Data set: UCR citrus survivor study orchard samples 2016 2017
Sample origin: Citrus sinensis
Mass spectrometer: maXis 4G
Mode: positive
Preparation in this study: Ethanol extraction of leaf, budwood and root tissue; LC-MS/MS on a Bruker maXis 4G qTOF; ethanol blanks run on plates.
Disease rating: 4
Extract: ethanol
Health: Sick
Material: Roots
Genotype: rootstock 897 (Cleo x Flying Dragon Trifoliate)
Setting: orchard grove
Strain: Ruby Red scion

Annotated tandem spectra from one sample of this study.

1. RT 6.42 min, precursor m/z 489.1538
MAJOR, > 30 % | 203.070 [C12H11O3+], 245.080 [C14H13O4+]
MODERATE, 10–30 % | 175.037 [C10H7O3+], 187.040, 204.074, 246.083
MINOR, ≤ 10 % | 189.057, 203.039, 217.086 [C13H13O3+], 242.082, 243.100 [C15H15O3+], 251.068 [C16H11O3+], 265.083 [C17H13O3+], 272.063
-> Composition C28H25O8+; not identified further. (p = 0.97)

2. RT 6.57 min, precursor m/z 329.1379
MAJOR, > 30 % | 199.077, 227.069 [C14H11O3+], 245.081 [C14H13O4+ loss of C5H8O]
MODERATE, 10–30 % | 175.041, 228.073, 327.161, 329.141 [precursor]
MINOR, ≤ 10 % | 128.062, 171.081 [C12H11O+], 184.053, 217.079, 229.086 [C14H13O3+], 246.083, 271.098 [C16H15O4+ loss of C3H6O]
-> Composition C19H21O5+; not identified further. Likely class: Coumarins and derivatives. (p = 1.00).
Possible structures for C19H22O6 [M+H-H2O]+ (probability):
CC(C)CC(=O)OC1C(O)c2c(ccc3ccc(=O)oc23)OC1(C)C 8%
CC(C)CC(=O)OC1c2c(ccc3ccc(=O)oc23)OC(C)(C)C1O 5%
other 87%

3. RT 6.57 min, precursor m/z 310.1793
MAJOR, > 30 % | 105.033 [C7H5O+], 121.065 [C8H9O+], 242.118 [C15H16NO2+ loss of C5H8], 310.182 [precursor]
MODERATE, 10–30 % | 189.130, 243.115 [C19H15+ loss of CH9NO2], 266.067
MINOR, ≤ 10 % | 106.037, 116.985, 122.067, 207.139 [C13H19O2+], 257.068, 275.078, 278.088
-> Composition C20H24NO2+; not identified further. Likely class: Benzene and substituted derivatives. (p = 1.00)

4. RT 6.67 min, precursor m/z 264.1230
MAJOR, > 30 % | 134.060 [C8H8NO+]
MODERATE, 10–30 % | 113.060 [C6H9O2+], 135.064, 264.122 [precursor]
MINOR, ≤ 10 % | 116.052, 133.054, 151.062, 246.123
-> C14H18NO4+; most likely C14H17NO4 as [M+H]+. No structure assigned. Likely class: Benzene and substituted derivatives. (p = 0.99)

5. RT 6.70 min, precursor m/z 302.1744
MAJOR, > 30 % | 178.049 [C9H8NO3+], 302.172 [precursor]
MODERATE, 10–30 % | 135.045 [C8H7O2+]
MINOR, ≤ 10 % | 123.116 [C9H15+], 133.070, 159.080, 179.051, 187.069, 189.091, 192.064 [C10H10NO3+], 193.071, 245.116 [C15H17O3+ loss of C3H7N], 246.110 [C14H16NO3+ loss of C4H8], 257.153 [C17H21O2+ loss of CH3NO]
-> C18H24NO3+; most likely C18H23NO3 as [M+H]+. No structure assigned. (p = 0.94)

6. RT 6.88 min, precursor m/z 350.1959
MAJOR, > 30 % | 148.112 [C10H14N+], 206.119 [C12H16NO2+], 266.138 [C14H20NO4+ loss of C5H8O], 318.167 [C18H24NO4+ loss of CH4O]
MODERATE, 10–30 % | 234.112 [C13H16NO3+], 261.224, 267.146, 324.089, 350.196 [precursor]
MINOR, ≤ 10 % | 208.132 [C12H18NO2+], 284.055, 290.176 [C17H24NO3+ loss of C2H4O2], 298.071, 321.099
-> C19H28NO5+; most likely C19H27NO5 as [M+H]+. No structure assigned. (p = 0.93)

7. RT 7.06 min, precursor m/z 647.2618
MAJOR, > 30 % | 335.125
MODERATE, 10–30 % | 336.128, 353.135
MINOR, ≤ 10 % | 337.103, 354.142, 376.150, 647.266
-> Composition C38H40NaO8+; not identified further. Likely class: Coumarins and derivatives. (p = 0.97)

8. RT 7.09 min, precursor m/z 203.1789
MAJOR, > 30 % | 203.179 [precursor]
MODERATE, 10–30 % | 95.084 [C7H11+], 121.101 [C9H13+ loss of C6H10], 123.117 [C9H15+ loss of C6H8], 147.116 [C11H15+ loss of C4H8], 149.132 [C11H17+ loss of C4H6], 161.134
MINOR, ≤ 10 % | 81.069 [C6H9+], 83.084 [C6H11+], 109.097, 119.087, 133.101 [C10H13+ loss of C5H10], 182.049, 193.059
-> Composition C15H23+; not identified further. (p = 1.00)

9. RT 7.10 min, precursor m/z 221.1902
MAJOR, > 30 % | 135.115 [C10H15+ loss of C5H10O], 149.133 [C11H17+ loss of C4H8O], 203.178 [C15H23+ loss of H2O], 221.191 [precursor]
MODERATE, 10–30 % | 107.084 [C8H11+], 109.106, 147.116 [C11H15+ loss of C4H10O], 161.034, 161.128, 188.160
MINOR, ≤ 10 % | 95.086 [C7H11+], 131.050, 163.149 [C12H19+ loss of C3H6O], 205.186
-> Composition C15H25O+; not identified further. (p = 1.00).
Possible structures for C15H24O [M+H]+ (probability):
Isoaromadendrene oxide, CC1CCC2C1C1C(CCC23CO3)C1(C)C 6%
Nootkatol, C=C(C)C1CCC2=CC(O)CC(C)C2(C)C1 4%
b-Caryophyllene oxide, C=C1CCC2OC2(C)CCC2C1CC2(C)C 3%
other 87%

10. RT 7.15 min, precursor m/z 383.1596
MAJOR, > 30 % | 134.059 [C8H8NO+], 152.071 [C8H10NO2+], 218.117 [C13H16NO2+], 383.159 [precursor]
MODERATE, 10–30 % | 219.122, 232.097 [C13H14NO3+]
MINOR, ≤ 10 % | 135.062, 145.065 [C10H9O+], 161.096 [C11H13O+], 187.076 [C12H11O2+], 266.071, 371.107, 380.116, 381.187
-> C21H23N2O5+; most likely C21H22N2O5 as [M+H]+. No structure assigned. (p = 0.92)

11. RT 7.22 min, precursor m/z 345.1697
MAJOR, > 30 % | 189.053 [C11H9O3+], 243.101 [C15H15O3+]
MODERATE, 10–30 % | 176.067, 192.066, 201.056, 244.100
MINOR, ≤ 10 % | 131.049 [C9H7O+], 159.044 [C10H7O2+], 173.060 [C11H9O2+], 187.036, 226.122, 229.090, 323.186, 345.169
-> C20H25O5+; most likely C20H24O5 as [M+H]+. No structure assigned. (p = 0.93).
Possible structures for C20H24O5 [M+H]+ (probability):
C=C(C)C(COC(=O)CC(C)C)c1c(OC)ccc2ccc(=O)oc12 7%
COc1ccc2ccc(=O)oc2c1CC=C(C)COC(=O)CC(C)C 5%
other 88%

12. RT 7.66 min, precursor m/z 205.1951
MAJOR, > 30 % | 121.100 [C9H13+ loss of C6H12], 205.195 [precursor]
MODERATE, 10–30 % | 81.069 [C6H9+], 95.082, 107.085 [C8H11+ loss of C7H14], 149.132 [C11H17+ loss of C4H8], 178.056
MINOR, ≤ 10 % | 93.066, 143.023, 148.083, 152.032, 163.967, 191.058, 195.051
-> Composition C15H25+; not identified further. (p = 1.00)

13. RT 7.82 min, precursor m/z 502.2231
MAJOR, > 30 % | 189.054 [C11H9O3+], 485.196 [C30H29O6+ loss of NH3]
MODERATE, 10–30 % | 203.070 [C12H11O3+], 265.084 [C17H13O3+], 283.132 [C18H19O3+], 486.199
MINOR, ≤ 10 % | 131.049 [C9H7O+], 190.057, 229.086 [C14H13O3+], 255.101 [C16H15O3+], 271.080, 363.086 [C21H15O6+], 377.104 [C22H17O6+], 487.201
-> C30H32NO6+; most likely C30H28O6 as [M+NH4]+. No structure assigned. Likely class: Coumarins and derivatives. (p = 0.99)

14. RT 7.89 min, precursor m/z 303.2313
MAJOR, > 30 % | 201.163 [C15H21+]
MODERATE, 10–30 % | 131.085 [C10H11+], 145.101 [C11H13+], 159.116 [C12H15+], 303.231 [precursor]
MINOR, ≤ 10 % | 85.062, 95.085 [C7H11+], 105.066, 121.100 [C9H13+], 130.082, 146.103, 173.134, 202.163, 219.174 [C15H23O+ loss of C5H8O]
-> Composition C20H31O2+; not identified further. (p = 1.00)

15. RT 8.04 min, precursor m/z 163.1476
MAJOR, > 30 % | 163.147 [precursor]
MODERATE, 10–30 % | 81.069 [C6H9+ loss of C6H10], 107.085 [C8H11+ loss of C4H8]
MINOR, ≤ 10 % | 79.053 [C6H7+ loss of C6H12], 82.072, 93.068, 95.085 [C7H11+ loss of C5H8], 108.089, 121.100 [C9H13+ loss of C3H6], 135.116 [C10H15+ loss of C2H4]
-> Composition C12H19+; not identified further. (p = 1.00)

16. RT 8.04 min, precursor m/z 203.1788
MAJOR, > 30 % | 203.179 [precursor]
MODERATE, 10–30 % | 95.085 [C7H11+], 119.085 [C9H11+ loss of C6H12], 133.100 [C10H13+ loss of C5H10], 147.116 [C11H15+ loss of C4H8], 161.132 [C12H17+ loss of C3H6]
MINOR, ≤ 10 % | 81.068 [C6H9+], 105.069 [C8H9+ loss of C7H14], 107.084 [C8H11+ loss of C7H12], 109.100 [C8H13+ loss of C7H10], 121.101 [C9H13+ loss of C6H10], 135.116 [C10H15+ loss of C5H8], 148.121, 175.146
-> Composition C15H23+; not identified further. (p = 1.00)

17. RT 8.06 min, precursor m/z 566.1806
MAJOR, > 30 % | 566.180 [precursor]
MODERATE, 10–30 % | 284.055 [C15H10NO5+], 310.106 [C18H16NO4+], 324.085 [C18H14NO5+], 338.101 [C19H16NO5+], 339.109
MINOR, ≤ 10 % | 283.047, 296.054 [C16H10NO5+], 296.092 [C17H14NO4+], 298.072 [C16H12NO5+], 308.058, 322.105 [C19H16NO4+], 323.081, 340.114
-> C33H28NO8+; most likely C33H27NO8 as [M+H]+. No structure assigned. Likely class: Quinolines and derivatives. (p = 0.98)

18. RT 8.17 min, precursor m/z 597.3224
MAJOR, > 30 % | 175.039 [C10H7O3+], 231.102 [C14H15O3+], 299.165 [C19H23O3+]
MODERATE, 10–30 % | 232.105, 300.169
MINOR, ≤ 10 % | 147.044, 176.043, 189.058, 286.070, 302.138, 354.131
-> Composition C38H45O6+; not identified further. Likely class: Coumarins and derivatives. (p = 0.96)

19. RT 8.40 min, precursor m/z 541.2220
MAJOR, > 30 % | 245.081 [C14H13O4+], 313.143 [C19H21O4+], 473.159 [C28H25O7+ loss of C5H8], 474.162
MODERATE, 10–30 % | 257.083, 311.128 [C19H19O4+], 485.160 [C29H25O7+ loss of C4H8], 539.211, 541.225 [precursor]
MINOR, ≤ 10 % | 246.083, 312.135, 417.094 [C24H17O7+], 486.160, 507.497
-> C33H33O7+; most likely C33H32O7 as [M+H]+. No structure assigned. Likely class: Coumarins and derivatives. (p = 0.96)

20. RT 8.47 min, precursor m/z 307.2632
MAJOR, > 30 % | 109.101 [C8H13+], 123.117 [C9H15+], 135.116 [C10H15+], 149.133 [C11H17+], 205.197, 307.262 [precursor]
MODERATE, 10–30 % | 81.069 [C6H9+], 85.065 [C5H9O+], 95.085 [C7H11+], 177.163 [C13H21+], 203.179 [C15H23+], 266.069, 305.250
MINOR, ≤ 10 % | 107.084 [C8H11+]
-> Composition C20H35O2+; not identified further. (p = 1.00)

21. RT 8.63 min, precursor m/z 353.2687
MAJOR, > 30 % | 317.247 [C21H33O2+ loss of 2 H2O], 335.258 [C21H35O3+ loss of H2O]
MODERATE, 10–30 % | 83.085 [C6H11+], 95.087, 97.099 [C7H13+], 137.132 [C10H17+], 145.100 [C11H13+], 261.218, 271.245, 289.249 [C20H33O+ loss of CH2O2 + H2O], 306.686, 318.251, 336.266, 353.268 [precursor]
-> Tentative composition C21H37O4+. (p = 0.88)

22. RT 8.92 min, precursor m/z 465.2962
MAJOR, > 30 % | 339.289 [C21H39O3+]
MODERATE, 10–30 % | 183.042, 340.293
MINOR, ≤ 10 % | 81.068, 98.983, 155.008, 201.055, 265.248, 337.269, 339.241, 341.292, 447.284 [C23H44O6P+ loss of H2O], 448.291
-> C23H46O7P+; most likely C23H45O7P as [M+H]+. No structure assigned. Likely class: Glycerophospholipids. (p = 0.98).
Possible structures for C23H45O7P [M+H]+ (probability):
CCCCCCCCC=CCCCCCCCC(=O)OCC(O)COP(=O)(O)OCC 48%
CCCCCCCCC=CCCCCCCCC(=O)OCC(O)COP(=O)(OC)OC 19%
other 33%

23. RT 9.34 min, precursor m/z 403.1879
MAJOR, > 30 % | 335.124 [C19H20NaO4+ loss of C5H8], 403.187 [precursor]
MODERATE, 10–30 % | 334.117
MINOR, ≤ 10 % | 293.074, 319.096, 334.079, 336.128, 337.129, 353.131
-> C24H28NaO4+; most likely C24H28O4 as [M+Na]+. No structure assigned. (p = 0.98).
Possible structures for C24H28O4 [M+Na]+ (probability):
Ponfolin, C=CC(C)(C)Oc1c2c(c(C(C)(C)C=C)c3oc(=O)ccc13)OC(C)(C)C=C2 26%
Clausarin, C=CC(C)(C)c1cc2c(O)c3c(c(C(C)(C)C=C)c2oc1=O)OC(C)(C)C=C3 4%
other 70%

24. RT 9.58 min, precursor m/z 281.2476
MAJOR, > 30 % | 111.116 [C8H15+], 245.227 [C18H29+ loss of 2 H2O], 263.236 [C18H31O+ loss of H2O], 281.244 [precursor]
MODERATE, 10–30 % | 83.084 [C6H11+], 97.100 [C7H13+], 107.083, 135.117 [C10H15+], 137.131 [C10H17+], 151.111 [C10H15O+], 163.146 [C12H19+], 192.139, 248.137, 264.235
-> Composition C18H33O2+; not identified further. (p = 1.00)

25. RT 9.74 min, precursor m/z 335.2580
MAJOR, > 30 % | 317.248 [C21H33O2+ loss of H2O], 335.257 [precursor]
MODERATE, 10–30 % | 109.101 [C8H13+], 271.243 [C20H31+ loss of CH2O2 + H2O], 289.254 [C20H33O+ loss of CH2O2], 299.238 [C21H31O+ loss of 2 H2O], 318.255
MINOR, ≤ 10 % | 81.068, 97.101 [C7H13+], 121.099, 123.115 [C9H15+], 147.117 [C11H15+], 173.132 [C13H17+], 291.266 [C20H35O+ loss of CO2]
-> Composition C21H35O3+; not identified further. (p = 0.99)

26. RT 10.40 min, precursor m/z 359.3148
MAJOR, > 30 % | 267.269 [C18H35O+ loss of C3H8O3], 341.304 [C21H41O3+ loss of H2O]
MODERATE, 10–30 % | 83.085 [C6H11+], 95.086 [C7H11+], 109.100 [C8H13+], 268.271, 285.278 [C18H37O2+ loss of C3H6O2]
MINOR, ≤ 10 % | 75.043 [C3H7O2+], 85.100 [C6H13+], 97.099, 111.116 [C8H15+], 137.132 [C10H17+], 249.255 [C18H33+], 342.305
-> Composition C21H43O4+; not identified further. Likely class: Glycerolipids. (p = 1.00)

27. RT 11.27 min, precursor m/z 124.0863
MAJOR, > 30 % | 124.086 [precursor]
MINOR, ≤ 10 % | 76.941, 83.060 [C4H7N2+ loss of C2H3N], 116.971
-> Composition C6H10N3+; not identified further. (p = 0.93)

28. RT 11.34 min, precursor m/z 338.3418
MAJOR, > 30 % | 338.342 [precursor]
MODERATE, 10–30 % | 321.316 [C22H41O+ loss of NH3]
MINOR, ≤ 10 % | 83.085 [C6H11+], 95.085 [C7H11+], 97.100 [C7H13+], 109.100 [C8H13+], 111.117 [C8H15+], 121.099 [C9H13+], 128.106 [C7H14NO+], 135.116 [C10H15+], 142.123 [C8H16NO+], 149.134, 303.305 [C22H39+ loss of H2O + NH3], 322.321
-> Composition C22H44NO+; not identified further. Likely class: Fatty Acyls. (p = 1.00)

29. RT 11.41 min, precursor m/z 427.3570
MAJOR, > 30 % | 427.357 [precursor]
MODERATE, 10–30 % | 83.086 [C6H11+], 109.101 [C8H13+]
MINOR, ≤ 10 % | 115.967, 127.111 [C8H15O+], 147.120, 161.129, 175.112 [C12H15O+], 269.187 [C19H25O+], 284.814, 289.212, 302.055, 393.367, 411.382
-> Composition C29H47O2+; not identified further. (p = 0.92)

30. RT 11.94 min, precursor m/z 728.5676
MAJOR, > 30 % | 276.270 [C19H34N+], 548.504 [C35H66NO3+], 710.558 [C41H76NO8+ loss of H2O], 711.561
MODERATE, 10–30 % | 264.268 [C18H34N+], 277.271, 294.277 [C19H36NO+], 530.492 [C35H64NO2+], 549.507, 566.514 [C35H68NO4+]
MINOR, ≤ 10 % | 247.244, 531.498, 710.475, 712.561
-> Lipid HexCer 35:2;O3 (C41H77NO9, [M+H]+); chains and positions are not fixed. (p = 0.96)

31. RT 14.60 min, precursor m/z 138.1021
MAJOR, > 30 % | 138.103 [precursor]
MINOR, ≤ 10 % | 79.055 [C6H7+ loss of CH5N3], 95.902, 98.097 [C6H12N+ loss of CN2], 110.083, 122.084, 124.081
-> C7H12N3+; most likely C7H11N3 as [M+H]+. No structure assigned. (p = 0.91).
Possible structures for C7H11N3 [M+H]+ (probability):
2,4,6-triaminotoluene, Cc1c(N)cc(N)cc1N 13%
C=[N+]1[N-]C2(CC2)N=C1CC 3%
other 84%

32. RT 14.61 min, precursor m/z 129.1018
MAJOR, > 30 % | 87.091 [C4H11N2+ loss of C2H2O], 129.101 [precursor]
MODERATE, 10–30 % | 88.073, 108.025, 112.117
-> C6H13N2O+; most likely C6H12N2O as [M+H]+. No structure assigned. (p = 0.92).
Possible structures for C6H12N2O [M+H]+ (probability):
1-Acetylpiperazine, CC(=O)N1CCNCC1 28%
N-[2-(aziridin-1-yl)ethyl]acetamide, CC(=O)NCCN1CC1 4%
other 68%
